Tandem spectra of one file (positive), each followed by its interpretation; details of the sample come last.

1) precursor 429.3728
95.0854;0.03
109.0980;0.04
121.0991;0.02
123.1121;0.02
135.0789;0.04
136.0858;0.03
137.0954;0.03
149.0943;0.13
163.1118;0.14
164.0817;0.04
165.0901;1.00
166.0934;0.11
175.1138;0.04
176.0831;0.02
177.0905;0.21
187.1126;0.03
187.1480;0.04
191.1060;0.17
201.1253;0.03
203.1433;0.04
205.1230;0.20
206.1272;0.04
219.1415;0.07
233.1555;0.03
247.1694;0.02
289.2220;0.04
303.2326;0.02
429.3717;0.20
Ion formula C29H49O2+; adduct and structure open. Likely class: Prenol lipids. Observed at 10.3 min.
Peaks:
- 149.0943: C10H13O+
- 163.1118: C11H15O+
- 165.0901: C10H13O2+
- 177.0905: C11H13O2+
- 191.1060: C12H15O2+
- 429.3717: precursor
Possible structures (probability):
- Cc1c(C)c2c(c(C)c1O)C=CC(C)(CCCC(C)CCCC(C)CCCC(C)C)O2 as [M+H]+ (12%)
- Tocopherylquinone, CC1=C(C)C(=O)C(CCC(C)(O)CCCC(C)CCCC(C)CCCC(C)C)=C(C)C1=O as [M+H-H2O]+ (9%)
- Cc1c(C)c2c(c(C)c1O)CCC(C)(CCCC(C)CCCC(C)CCCC(C)(C)O)O2 as [M+H-H2O]+ (4%)
- 13-hydroxy-alpha-tocopherol, Cc1c(C)c2c(c(C)c1O)CCC(C)(CCCC(C)CCCC(C)CCCC(C)CO)O2 as [M+H-H2O]+ (3%)
- other (72%)

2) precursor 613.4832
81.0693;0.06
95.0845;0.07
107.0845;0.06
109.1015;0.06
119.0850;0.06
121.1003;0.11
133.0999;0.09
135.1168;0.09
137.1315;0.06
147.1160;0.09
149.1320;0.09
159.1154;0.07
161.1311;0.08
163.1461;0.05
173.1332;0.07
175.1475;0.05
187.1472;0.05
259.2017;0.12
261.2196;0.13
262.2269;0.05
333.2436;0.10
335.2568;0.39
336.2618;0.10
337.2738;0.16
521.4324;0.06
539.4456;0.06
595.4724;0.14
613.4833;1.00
Ion C39H65O5+, likely [M+H]+ of C39H64O5; structure open. Likely class: Glycerolipids. Observed at 9.5 min.
Peaks:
- 81.0693: C6H9+
- 95.0845: C7H11+
- 107.0845: C8H11+
- 109.1015: C8H13+
- 119.0850: C9H11+
- 121.1003: C9H13+
- 133.0999: C10H13+
- 135.1168: C10H15+
- 137.1315: C10H17+
- 147.1160: C11H15+
- 149.1320: C11H17+
- 159.1154: C12H15+
- 161.1311: C12H17+
- 163.1461: C12H19+
- 175.1475: C13H19+
- 187.1472: C14H19+
- 261.2196: C18H29O+
- 262.2269: C18H30O+•
- 335.2568: C21H35O3+
- 337.2738: C21H37O3+
- 521.4324: C36H57O2+
- 539.4456: C36H59O3+
- 595.4724: C39H63O4+
- 613.4833: precursor

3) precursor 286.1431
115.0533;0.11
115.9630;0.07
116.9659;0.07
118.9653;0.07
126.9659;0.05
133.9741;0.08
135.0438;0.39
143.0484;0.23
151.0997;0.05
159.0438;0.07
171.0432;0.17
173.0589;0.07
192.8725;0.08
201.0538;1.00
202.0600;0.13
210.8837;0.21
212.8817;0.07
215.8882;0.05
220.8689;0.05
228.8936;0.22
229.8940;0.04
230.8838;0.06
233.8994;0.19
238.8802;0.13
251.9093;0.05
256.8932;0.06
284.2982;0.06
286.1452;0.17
Ion formula C17H20NO3+; adduct and structure open. Observed at 10.9 min.
Peaks:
- 115.0533: C9H7+
- 135.0438: C8H7O2+
- 143.0484: C10H7O+
- 159.0438: C10H7O2+
- 171.0432: C11H7O2+
- 173.0589: C11H9O2+
- 201.0538: C12H9O3+
- 286.1452: precursor

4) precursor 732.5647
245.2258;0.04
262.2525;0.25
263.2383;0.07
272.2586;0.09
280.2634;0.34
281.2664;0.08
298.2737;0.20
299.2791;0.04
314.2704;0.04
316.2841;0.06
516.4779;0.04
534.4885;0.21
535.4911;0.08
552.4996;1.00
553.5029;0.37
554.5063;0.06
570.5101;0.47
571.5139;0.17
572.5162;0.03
Ion C40H78NO10+, likely [M+H]+ of C40H77NO10; structure open. Likely class: Sphingolipids. Observed at 9.6 min.
Peaks:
- 245.2258: C18H29+
- 262.2525: C18H32N+
- 272.2586: C16H34NO2+
- 280.2634: C18H34NO+
- 298.2737: C18H36NO2+
- 316.2841: C18H38NO3+
- 534.4885: C34H64NO3+
- 552.4996: C34H66NO4+
- 570.5101: C34H68NO5+

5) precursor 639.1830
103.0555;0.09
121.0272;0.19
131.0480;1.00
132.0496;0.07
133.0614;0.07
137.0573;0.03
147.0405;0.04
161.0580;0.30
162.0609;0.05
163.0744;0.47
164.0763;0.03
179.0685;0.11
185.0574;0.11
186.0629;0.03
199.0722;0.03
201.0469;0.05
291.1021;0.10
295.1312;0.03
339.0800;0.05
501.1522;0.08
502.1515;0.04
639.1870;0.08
Ion C34H32NaO11+, likely [M+Na]+ of C34H32O11; structure open. Observed at 5.9 min.
Peaks:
- 121.0272: C7H5O2+
- 131.0480: C9H7O+
- 133.0614: C7H10NaO+
- 161.0580: C10H9O2+
- 163.0744: C10H11O2+
- 179.0685: C10H11O3+
- 639.1870: precursor
Possible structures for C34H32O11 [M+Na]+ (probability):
- COc1cc(C(O)C(COC(=O)c2ccc(O)cc2)Oc2ccc(C=CCOC(=O)c3ccc(O)cc3)cc2OC)ccc1O (in silico) (16%)
- COc1ccc(C(O)C(COC(=O)c2ccc(O)cc2)Oc2ccc(C=CCOC(=O)c3ccc(O)cc3)cc2OC)cc1O (in silico) (8%)
- other (76%)

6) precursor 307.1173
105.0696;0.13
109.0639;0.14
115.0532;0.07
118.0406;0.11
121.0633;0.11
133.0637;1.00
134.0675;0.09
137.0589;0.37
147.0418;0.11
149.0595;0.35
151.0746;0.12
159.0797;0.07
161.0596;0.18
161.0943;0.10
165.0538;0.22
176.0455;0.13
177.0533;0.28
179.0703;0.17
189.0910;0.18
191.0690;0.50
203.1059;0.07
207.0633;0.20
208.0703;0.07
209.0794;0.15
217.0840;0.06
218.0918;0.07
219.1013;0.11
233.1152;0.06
Ion formula C16H19O6+; adduct and structure open. Observed at 6.8 min.
Peaks:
- 105.0696: C8H9+
- 109.0639: C7H9O+
- 115.0532: C9H7+
- 118.0406: C8H6O+•
- 121.0633: C8H9O+
- 133.0637: C9H9O+
- 137.0589: C8H9O2+
- 149.0595: C9H9O2+
- 151.0746: C9H11O2+
- 159.0797: C11H11O+
- 161.0596: C10H9O2+
- 161.0943: C11H13O+
- 165.0538: C9H9O3+
- 176.0455: C10H8O3+•
- 177.0533: C10H9O3+
- 179.0703: C10H11O3+
- 189.0910: C12H13O2+
- 191.0690: C11H11O3+
- 203.1059: C13H15O2+
- 207.0633: C11H11O4+
- 209.0794: C11H13O4+
- 217.0840: C13H13O3+
- 219.1013: C13H15O3+
- 233.1152: C14H17O3+

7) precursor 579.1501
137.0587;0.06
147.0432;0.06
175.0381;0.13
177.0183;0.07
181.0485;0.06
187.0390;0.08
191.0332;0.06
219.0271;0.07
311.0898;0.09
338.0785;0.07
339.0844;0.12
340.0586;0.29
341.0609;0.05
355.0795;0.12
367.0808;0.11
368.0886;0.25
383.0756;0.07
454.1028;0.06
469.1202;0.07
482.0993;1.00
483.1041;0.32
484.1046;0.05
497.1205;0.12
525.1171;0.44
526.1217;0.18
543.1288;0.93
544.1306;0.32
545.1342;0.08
Ion C30H27O12+, likely [M+H]+ of C30H26O12; structure open. Observed at 4.9 min.
Peaks:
- 137.0587: C8H9O2+
- 147.0432: C9H7O2+
- 175.0381: C10H7O3+
- 177.0183: C9H5O4+
- 181.0485: C9H9O4+
- 187.0390: C11H7O3+
- 191.0332: C10H7O4+
- 219.0271: C11H7O5+
- 311.0898: C18H15O5+
- 339.0844: C19H15O6+
- 355.0795: C19H15O7+
- 367.0808: C20H15O7+
- 368.0886: C20H16O7+•
- 383.0756: C20H15O8+
- 482.0993: C28H18O8+•
- 497.1205: C29H21O8+
- 525.1171: C30H21O9+
- 543.1288: C30H23O10+
Possible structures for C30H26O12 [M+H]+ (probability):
- COc1cc(O)c(C(=O)O)c(-c2c(C)cc(O)c(O)c2-c2c(O)c(O)cc(C)c2-c2cc(OC)cc(O)c2C(=O)O)c1 (15%)
- COc1cc(C=CC(=O)O)cc(C(=Cc2cc(OC)c(O)c(-c3cc(C=CC(=O)O)cc(OC)c3O)c2)C(=O)O)c1O (13%)
- other (72%)

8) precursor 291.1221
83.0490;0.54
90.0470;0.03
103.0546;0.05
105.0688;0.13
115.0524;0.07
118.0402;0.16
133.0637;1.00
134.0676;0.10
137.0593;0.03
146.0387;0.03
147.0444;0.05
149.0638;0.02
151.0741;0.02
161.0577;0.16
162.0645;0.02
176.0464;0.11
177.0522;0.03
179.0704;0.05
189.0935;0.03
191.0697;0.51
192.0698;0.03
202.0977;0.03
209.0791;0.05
Ion formula C16H19O5+; adduct and structure open. Likely class: Benzodioxoles. Observed at 7.5 min.
Peaks:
- 83.0490: C5H7O+
- 103.0546: C8H7+
- 105.0688: C8H9+
- 115.0524: C9H7+
- 118.0402: C8H6O+•
- 133.0637: C9H9O+
- 147.0444: C9H7O2+
- 161.0577: C10H9O2+
- 176.0464: C10H8O3+•
- 179.0704: C10H11O3+
- 191.0697: C11H11O3+
- 209.0791: C11H13O4+

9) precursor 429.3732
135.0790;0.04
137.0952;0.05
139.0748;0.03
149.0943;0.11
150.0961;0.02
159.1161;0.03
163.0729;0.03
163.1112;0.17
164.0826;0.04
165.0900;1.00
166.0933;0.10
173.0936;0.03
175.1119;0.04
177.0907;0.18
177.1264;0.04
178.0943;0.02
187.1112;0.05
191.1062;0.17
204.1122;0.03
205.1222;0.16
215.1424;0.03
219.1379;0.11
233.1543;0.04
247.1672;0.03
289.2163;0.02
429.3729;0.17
Ion formula C29H49O2+; adduct and structure open. Likely class: Prenol lipids. Observed at 10.7 min.
Peaks:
- 137.0952: C9H13O+
- 149.0943: C10H13O+
- 163.1112: C11H15O+
- 165.0900: C10H13O2+
- 177.0907: C11H13O2+
- 187.1112: C13H15O+
- 191.1062: C12H15O2+
- 205.1222: C13H17O2+
- 219.1379: C14H19O2+
- 429.3729: precursor

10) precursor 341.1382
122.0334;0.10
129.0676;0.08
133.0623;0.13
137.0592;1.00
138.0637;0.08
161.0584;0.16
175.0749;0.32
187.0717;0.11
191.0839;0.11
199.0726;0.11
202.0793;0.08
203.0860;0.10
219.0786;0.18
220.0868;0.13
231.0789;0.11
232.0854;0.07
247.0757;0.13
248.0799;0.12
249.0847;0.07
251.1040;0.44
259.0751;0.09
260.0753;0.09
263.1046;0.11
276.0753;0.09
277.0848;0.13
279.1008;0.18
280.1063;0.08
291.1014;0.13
Ion formula C20H21O5+; adduct and structure open. Observed at 5.6 min.
Peaks:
- 137.0592: C8H9O2+
- 161.0584: C10H9O2+
- 175.0749: C11H11O2+
- 191.0839: C15H11+
- 219.0786: C16H11O+
- 220.0868: C16H12O+•
- 231.0789: C17H11O+
- 247.0757: C17H11O2+
- 251.1040: C17H15O2+
- 259.0751: C18H11O2+
- 263.1046: C18H15O2+
- 277.0848: C18H13O3+
- 279.1008: C18H15O3+
- 291.1014: C19H15O3+

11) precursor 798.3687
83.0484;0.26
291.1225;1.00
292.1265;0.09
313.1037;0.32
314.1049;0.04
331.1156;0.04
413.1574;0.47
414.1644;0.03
Ion C42H56NO14+, likely [2M+NH4]+ of C21H26O7; structure open. This ion alone may not settle the call. Observed at 7.6 min.
Peaks:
- 83.0484: C5H7O+
- 291.1225: C16H19O5+
- 313.1037: C18H17O5+
- 331.1156: C18H19O6+
- 413.1574: C23H25O7+

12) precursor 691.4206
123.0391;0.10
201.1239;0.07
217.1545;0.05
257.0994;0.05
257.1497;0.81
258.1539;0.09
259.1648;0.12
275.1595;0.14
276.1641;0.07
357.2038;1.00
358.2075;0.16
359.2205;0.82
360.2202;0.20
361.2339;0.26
Ion formula C40H60NaO8+; adduct and structure open. Likely class: Prenol lipids. Observed at 7.1 min.
Peaks:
- 201.1239: C12H18NaO+
- 217.1545: C13H22NaO+
- 257.1497: C15H22NaO2+
- 259.1648: C15H24NaO2+
- 275.1595: C15H24NaO3+
- 359.2205: C22H31O4+

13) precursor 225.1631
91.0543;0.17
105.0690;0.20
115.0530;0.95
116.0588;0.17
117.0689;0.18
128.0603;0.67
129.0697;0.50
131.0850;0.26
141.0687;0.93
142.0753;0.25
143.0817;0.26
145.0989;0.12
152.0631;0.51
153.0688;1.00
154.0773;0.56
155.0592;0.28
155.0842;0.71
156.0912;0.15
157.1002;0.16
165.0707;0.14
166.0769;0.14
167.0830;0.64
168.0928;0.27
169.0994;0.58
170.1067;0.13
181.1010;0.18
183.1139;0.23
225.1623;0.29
Ion formula C17H21+; adduct and structure open. Observed at 7.0 min.
Peaks:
- 91.0543: C7H7+
- 105.0690: C8H9+
- 115.0530: C9H7+
- 117.0689: C9H9+
- 128.0603: C10H8+•
- 129.0697: C10H9+
- 131.0850: C10H11+
- 141.0687: C11H9+
- 153.0688: C12H9+
- 154.0773: C12H10+•
- 155.0842: C12H11+
- 157.1002: C12H13+
- 168.0928: C13H12+•
- 169.0994: C13H13+
- 181.1010: C14H13+
- 225.1623: precursor

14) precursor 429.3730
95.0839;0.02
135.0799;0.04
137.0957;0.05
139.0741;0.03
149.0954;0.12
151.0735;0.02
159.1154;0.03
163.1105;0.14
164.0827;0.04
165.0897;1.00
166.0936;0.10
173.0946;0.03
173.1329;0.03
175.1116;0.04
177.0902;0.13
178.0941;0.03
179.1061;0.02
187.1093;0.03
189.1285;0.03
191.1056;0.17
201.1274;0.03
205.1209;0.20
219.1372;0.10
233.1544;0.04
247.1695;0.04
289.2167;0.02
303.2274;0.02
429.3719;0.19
Ion formula C29H49O2+; adduct and structure open. Observed at 10.6 min.
Peaks:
- 135.0799: C9H11O+
- 137.0957: C9H13O+
- 149.0954: C10H13O+
- 163.1105: C11H15O+
- 165.0897: C10H13O2+
- 175.1116: C12H15O+
- 177.0902: C11H13O2+
- 191.1056: C12H15O2+
- 205.1209: C13H17O2+
- 219.1372: C14H19O2+
- 429.3719: precursor
Possible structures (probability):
- Cc1c(C)c2c(c(C)c1O)C=CC(C)(CCCC(C)CCCC(C)CCCC(C)C)O2 as [M+H]+ (12%)
- Tocopherylquinone, CC1=C(C)C(=O)C(CCC(C)(O)CCCC(C)CCCC(C)CCCC(C)C)=C(C)C1=O as [M+H-H2O]+ (9%)
- Cc1c(C)c2c(c(C)c1O)CCC(C)(CCCC(C)CCCC(C)CCCC(C)(C)O)O2 as [M+H-H2O]+ (4%)
- 13-hydroxy-alpha-tocopherol, Cc1c(C)c2c(c(C)c1O)CCC(C)(CCCC(C)CCCC(C)CCCC(C)CO)O2 as [M+H-H2O]+ (3%)
- other (72%)

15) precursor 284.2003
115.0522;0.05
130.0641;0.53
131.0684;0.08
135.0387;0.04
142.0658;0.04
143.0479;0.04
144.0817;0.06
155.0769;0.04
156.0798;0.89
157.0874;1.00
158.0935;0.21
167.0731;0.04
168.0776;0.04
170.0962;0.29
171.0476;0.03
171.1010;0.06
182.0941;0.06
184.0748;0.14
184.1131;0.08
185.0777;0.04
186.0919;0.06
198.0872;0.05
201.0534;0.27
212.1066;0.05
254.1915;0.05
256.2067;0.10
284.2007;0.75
Ion C19H26NO+, likely [M+H]+ of C19H25NO; structure open. Observed at 7.0 min.
Peaks:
- 130.0641: C9H8N+
- 143.0479: C10H7O+
- 156.0798: C11H10N+
- 157.0874: C11H11N+•
- 170.0962: C12H12N+
- 182.0941: C13H12N+
- 184.0748: C12H10NO+
- 212.1066: C14H14NO+
- 284.2007: precursor

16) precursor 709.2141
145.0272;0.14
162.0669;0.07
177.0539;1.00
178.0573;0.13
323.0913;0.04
Ion formula C36H37O15+; adduct and structure open. Observed at 5.3 min.
Peaks:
- 145.0272: C9H5O2+
- 177.0539: C10H9O3+

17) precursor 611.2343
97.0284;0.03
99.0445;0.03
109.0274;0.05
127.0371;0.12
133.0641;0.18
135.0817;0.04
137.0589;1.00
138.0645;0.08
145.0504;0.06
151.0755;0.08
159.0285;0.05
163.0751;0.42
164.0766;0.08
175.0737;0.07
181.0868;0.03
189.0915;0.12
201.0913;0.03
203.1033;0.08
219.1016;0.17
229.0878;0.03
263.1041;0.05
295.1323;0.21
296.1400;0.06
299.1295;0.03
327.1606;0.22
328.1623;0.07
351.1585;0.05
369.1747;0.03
Ion C29H39O14+, likely [M+H]+ of C29H38O14; structure open. Observed at 3.9 min.
Peaks:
- 109.0274: C6H5O2+
- 133.0641: C9H9O+
- 137.0589: C8H9O2+
- 151.0755: C9H11O2+
- 159.0285: C6H7O5+
- 163.0751: C10H11O2+
- 175.0737: C11H11O2+
- 219.1016: C13H15O3+
- 263.1041: C18H15O2+
- 295.1323: C19H19O3+
- 351.1585: C22H23O4+
Possible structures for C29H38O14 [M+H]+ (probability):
- COc1cc(CC(CO)C(COC2OC(COC(=O)CC(=O)O)C(O)C(O)C2O)Cc2ccc(O)c(OC)c2)ccc1O (in silico) (18%)
- other (82%)

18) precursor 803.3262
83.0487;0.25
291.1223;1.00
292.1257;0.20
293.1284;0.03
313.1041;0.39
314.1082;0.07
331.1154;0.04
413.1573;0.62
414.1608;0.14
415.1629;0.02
Ion formula C42H52NaO14+; adduct and structure open. Likely class: Benzodioxoles. Observed at 7.5 min.
Peaks:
- 83.0487: C5H7O+
- 291.1223: C16H19O5+

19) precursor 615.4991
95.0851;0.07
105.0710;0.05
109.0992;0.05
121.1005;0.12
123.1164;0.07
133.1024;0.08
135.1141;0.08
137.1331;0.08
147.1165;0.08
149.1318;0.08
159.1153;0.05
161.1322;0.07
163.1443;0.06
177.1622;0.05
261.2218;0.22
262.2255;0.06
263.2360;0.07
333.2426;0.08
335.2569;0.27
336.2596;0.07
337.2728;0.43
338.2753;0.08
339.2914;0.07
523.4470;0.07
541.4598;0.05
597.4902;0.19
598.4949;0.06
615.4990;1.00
Ion C39H67O5+, likely [M+H]+ of C39H66O5; structure open. Likely class: Glycerolipids. Observed at 9.9 min.
Peaks:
- 95.0851: C7H11+
- 121.1005: C9H13+
- 123.1164: C9H15+
- 147.1165: C11H15+
- 149.1318: C11H17+
- 159.1153: C12H15+
- 161.1322: C12H17+
- 177.1622: C13H21+
- 263.2360: C18H31O+
- 333.2426: C21H33O3+
- 335.2569: C21H35O3+
- 337.2728: C21H37O3+
- 523.4470: C36H59O2+
- 541.4598: C36H61O3+
- 615.4990: precursor

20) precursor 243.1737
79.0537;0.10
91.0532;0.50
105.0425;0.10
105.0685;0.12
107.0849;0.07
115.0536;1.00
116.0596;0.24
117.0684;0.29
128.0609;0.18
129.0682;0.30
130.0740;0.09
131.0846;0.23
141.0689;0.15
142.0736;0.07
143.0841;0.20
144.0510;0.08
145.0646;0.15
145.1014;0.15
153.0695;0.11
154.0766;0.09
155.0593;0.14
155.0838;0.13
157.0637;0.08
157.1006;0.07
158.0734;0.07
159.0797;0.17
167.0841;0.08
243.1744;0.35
Ion formula C17H23O+; adduct and structure open. Observed at 7.0 min.
Peaks:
- 79.0537: C6H7+
- 91.0532: C7H7+
- 105.0685: C8H9+
- 107.0849: C8H11+
- 115.0536: C9H7+
- 117.0684: C9H9+
- 128.0609: C10H8+•
- 129.0682: C10H9+
- 131.0846: C10H11+
- 141.0689: C11H9+
- 143.0841: C11H11+
- 145.0646: C10H9O+
- 145.1014: C11H13+
- 155.0838: C12H11+
- 157.0637: C11H9O+
- 157.1006: C12H13+
- 159.0797: C11H11O+
- 243.1744: precursor
Possible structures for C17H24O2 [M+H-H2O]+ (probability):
- falcarindiol, C=CC(O)C#CC#CC(O)C=CCCCCCCC (11%)
- other (89%)

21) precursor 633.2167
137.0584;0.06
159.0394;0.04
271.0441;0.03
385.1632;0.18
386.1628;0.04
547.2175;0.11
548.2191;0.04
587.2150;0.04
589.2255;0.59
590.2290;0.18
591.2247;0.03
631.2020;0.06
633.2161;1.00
Ion C29H38NaO14+, likely [M+Na]+ of C29H38O14; structure open. Observed at 3.9 min.
Peaks:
- 137.0584: C8H9O2+
- 271.0441: C11H11O8+
- 385.1632: C22H25O6+
- 547.2175: C28H35O11+
- 589.2255: C28H38NaO12+
- 633.2161: precursor
Possible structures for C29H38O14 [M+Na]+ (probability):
- COc1cc(CC(CO)C(CO)Cc2ccc(OC3OC(COC(=O)CC(=O)O)C(O)C(O)C3O)c(OC)c2)ccc1O (in silico) (12%)
- other (88%)

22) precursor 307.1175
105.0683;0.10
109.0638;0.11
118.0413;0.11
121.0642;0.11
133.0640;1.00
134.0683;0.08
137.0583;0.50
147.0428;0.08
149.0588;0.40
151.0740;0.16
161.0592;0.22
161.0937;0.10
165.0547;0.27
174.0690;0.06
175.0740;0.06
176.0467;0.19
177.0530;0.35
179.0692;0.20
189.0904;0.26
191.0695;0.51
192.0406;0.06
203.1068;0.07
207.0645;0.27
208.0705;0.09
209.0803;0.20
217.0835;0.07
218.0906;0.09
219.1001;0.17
Ion formula C16H19O6+; adduct and structure open. Observed at 6.8 min.
Peaks:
- 105.0683: C8H9+
- 109.0638: C7H9O+
- 118.0413: C8H6O+•
- 121.0642: C8H9O+
- 133.0640: C9H9O+
- 137.0583: C8H9O2+
- 147.0428: C9H7O2+
- 149.0588: C9H9O2+
- 151.0740: C9H11O2+
- 161.0592: C10H9O2+
- 165.0547: C9H9O3+
- 175.0740: C11H11O2+
- 176.0467: C10H8O3+•
- 177.0530: C10H9O3+
- 179.0692: C10H11O3+
- 189.0904: C12H13O2+
- 191.0695: C11H11O3+
- 203.1068: C13H15O2+
- 207.0645: C11H11O4+
- 209.0803: C11H13O4+
- 217.0835: C13H13O3+
- 219.1001: C13H15O3+

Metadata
Source given for the study: food metagenome
Mass spectrometer: maXis
Material: Carrots_raw
Extract: ethanol-water (19:1)
Setting: solid material, frozen
Food category: food_source_plant
Method: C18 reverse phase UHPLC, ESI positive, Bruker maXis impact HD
Title: GFOP - Food - Beverage - Data set 1
